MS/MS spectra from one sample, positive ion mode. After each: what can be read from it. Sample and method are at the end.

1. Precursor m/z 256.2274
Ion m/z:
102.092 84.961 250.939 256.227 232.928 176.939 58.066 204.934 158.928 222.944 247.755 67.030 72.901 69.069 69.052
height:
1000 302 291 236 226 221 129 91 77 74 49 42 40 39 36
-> Likely formula C15H29NO2 ([M+H]+, ion C15H30NO2+). Likely class: Organooxygen compounds. Confidence 0.95. Eluted at 2.6 min.
Chance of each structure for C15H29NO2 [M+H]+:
  18% CN(C)CC1COC2(CCC(C(C)(C)C)CC2)O1
  16% CCNCC1COC2(CCC(C(C)(C)C)CC2)O1
  66% none of these
Assigned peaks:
  58.066 C3H8N+ (C12H22O2 lost)
  102.092 C5H12NO+ (C10H18O lost)
  256.227 C15H30NO2+ (precursor)

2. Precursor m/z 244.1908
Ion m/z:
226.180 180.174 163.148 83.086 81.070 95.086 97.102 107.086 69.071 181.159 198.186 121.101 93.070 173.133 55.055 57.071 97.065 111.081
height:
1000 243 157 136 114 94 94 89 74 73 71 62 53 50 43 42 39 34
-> Likely formula C13H25NO3 ([M+H]+, ion C13H26NO3+). Likely class: Fatty Acyls. Confidence 0.98. Eluted at 2.6 min.
Chance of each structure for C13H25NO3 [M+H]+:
  21% 13-amino-13-oxotridecanoic acid, NC(=O)CCCCCCCCCCCC(=O)O (in silico)
  79% none of these
Assigned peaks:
  55.055 C4H7+ (C9H19NO3 lost)
  57.071 C4H9+ (C9H17NO3 lost)
  69.071 C5H9+ (C8H17NO3 lost)
  81.070 C6H9+ (C7H17NO3 lost)
  83.086 C6H11+ (C7H15NO3 lost)
  93.070 C7H9+ (C6H17NO3 lost)
  95.086 C7H11+ (C6H15NO3 lost)
  97.102 C7H13+ (C6H13NO3 lost)
  107.086 C8H11+ (C5H15NO3 lost)
  121.101 C9H13+ (C4H13NO3 lost)
  163.148 C12H19+ (CH7NO3 lost)
  173.133 C13H17+ (H9NO3 lost)
  180.174 C12H22N+ (CH2O2 + H2O lost)
  181.159 C12H21O+ (CH5NO2 lost)
  198.186 C12H24NO+ (CH2O2 lost)
  226.180 C13H24NO2+ (H2O lost)

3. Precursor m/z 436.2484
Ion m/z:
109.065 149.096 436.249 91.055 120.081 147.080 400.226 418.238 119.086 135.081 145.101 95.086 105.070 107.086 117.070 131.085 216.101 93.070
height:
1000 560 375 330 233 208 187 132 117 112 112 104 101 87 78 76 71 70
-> The ion is C27H34NO4+. Confidence 1.00. Eluted at 2.7 min.
Assigned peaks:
  91.055 C7H7+
  93.070 C7H9+
  95.086 C7H11+
  105.070 C8H9+
  107.086 C8H11+
  109.065 C7H9O+
  117.070 C9H9+
  119.086 C9H11+
  120.081 C8H10N+
  131.085 C10H11+
  135.081 C9H11O+
  145.101 C11H13+
  147.080 C10H11O+
  149.096 C10H13O+
  216.101 C13H14NO2+
  400.226 C27H30NO2+ (2 H2O lost)
  418.238 C27H32NO3+ (H2O lost)
  436.249 C27H34NO4+ (precursor)

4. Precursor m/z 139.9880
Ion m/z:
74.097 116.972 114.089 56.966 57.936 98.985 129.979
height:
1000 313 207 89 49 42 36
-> Unknown. Eluted at 2.7 min.

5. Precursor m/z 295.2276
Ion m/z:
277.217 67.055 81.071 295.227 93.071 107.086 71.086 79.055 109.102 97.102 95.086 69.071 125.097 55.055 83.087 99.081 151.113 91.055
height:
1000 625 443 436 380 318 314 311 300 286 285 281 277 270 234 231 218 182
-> The ion is C18H31O3+. Confidence 1.00. Eluted at 2.7 min.
Assigned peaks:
  67.055 C5H7+
  69.071 C5H9+
  71.086 C5H11+
  79.055 C6H7+
  81.071 C6H9+
  83.087 C6H11+
  91.055 C7H7+
  93.071 C7H9+
  95.086 C7H11+
  97.102 C7H13+ (C11H18O3 lost)
  99.081 C6H11O+ (C12H20O2 lost)
  107.086 C8H11+ (C10H20O3 lost)
  109.102 C8H13+ (C10H18O3 lost)
  125.097 C8H13O+ (C10H18O2 lost)
  151.113 C10H15O+ (C8H16O2 lost)
  277.217 C18H29O2+ (H2O lost)
  295.227 C18H31O3+ (precursor)

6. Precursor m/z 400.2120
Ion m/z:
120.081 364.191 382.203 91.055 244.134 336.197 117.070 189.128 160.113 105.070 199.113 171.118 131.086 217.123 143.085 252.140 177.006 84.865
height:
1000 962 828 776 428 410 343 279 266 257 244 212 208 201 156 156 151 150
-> The ion is C23H30NO5+. Confidence 0.99. Eluted at 2.7 min.
Assigned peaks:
  91.055 C7H7+
  105.070 C8H9+
  117.070 C9H9+
  120.081 C8H10N+
  131.086 C10H11+
  143.085 C11H11+
  160.113 C11H14N+
  171.118 C13H15+
  189.128 C13H17O+
  199.113 C14H15O+
  217.123 C14H17O2+ (C9H13NO3 lost)
  244.134 C15H18NO2+ (C8H12O3 lost)
  336.197 C22H26NO2+ (CH2O2 + H2O lost)
  364.191 C23H26NO3+ (2 H2O lost)
  382.203 C23H28NO4+ (H2O lost)

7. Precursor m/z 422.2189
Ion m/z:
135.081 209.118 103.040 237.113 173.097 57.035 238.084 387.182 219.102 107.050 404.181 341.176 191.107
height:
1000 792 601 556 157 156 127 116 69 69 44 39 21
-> Likely formula C22H28O7 ([M+NH4]+, ion C22H32NO7+). Likely class: Benzene and substituted derivatives. Confidence 0.99. Eluted at 2.8 min.
Chance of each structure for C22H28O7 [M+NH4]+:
  19% CC(C)(c1ccc(OCC(O)CO)cc1)c1ccc(OCC(O)COC=O)cc1 (in silico)
  3% CC(C)(c1ccc(OCC(O)CO)cc1)c1ccc(OCC(CO)OC=O)cc1 (in silico)
  78% none of these
Assigned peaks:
  103.040 C4H7O3+
  107.050 C7H7O+
  135.081 C9H11O+
  173.097 C12H13O+
  209.118 C12H17O3+
  219.102 C13H15O3+
  237.113 C13H17O4+ (C9H15NO3 lost)
  238.084 C12H14O5+•
  387.182 C22H27O6+ (H2O + NH3 lost)

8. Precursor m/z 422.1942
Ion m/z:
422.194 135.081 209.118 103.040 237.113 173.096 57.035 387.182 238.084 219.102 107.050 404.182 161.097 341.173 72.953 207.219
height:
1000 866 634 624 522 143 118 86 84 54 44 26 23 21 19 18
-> The ion is C23H29NNaO5+. This ion alone may not settle the call. Confidence 0.96. Eluted at 2.8 min.
Assigned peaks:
  103.040 C4H7O3+
  107.050 C7H7O+
  135.081 C9H11O+
  173.096 C12H13O+
  209.118 C12H17O3+
  219.102 C13H15O3+
  237.113 C13H17O4+ (C10H12NNaO lost)
  238.084 C13H13NNaO2+ (C10H16O3 lost)
  422.194 C23H29NNaO5+ (precursor)

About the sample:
Acquired on: Orbitrap
Study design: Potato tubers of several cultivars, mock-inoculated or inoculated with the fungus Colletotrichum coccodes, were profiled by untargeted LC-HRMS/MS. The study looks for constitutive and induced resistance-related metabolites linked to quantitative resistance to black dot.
Run type: pooled QC
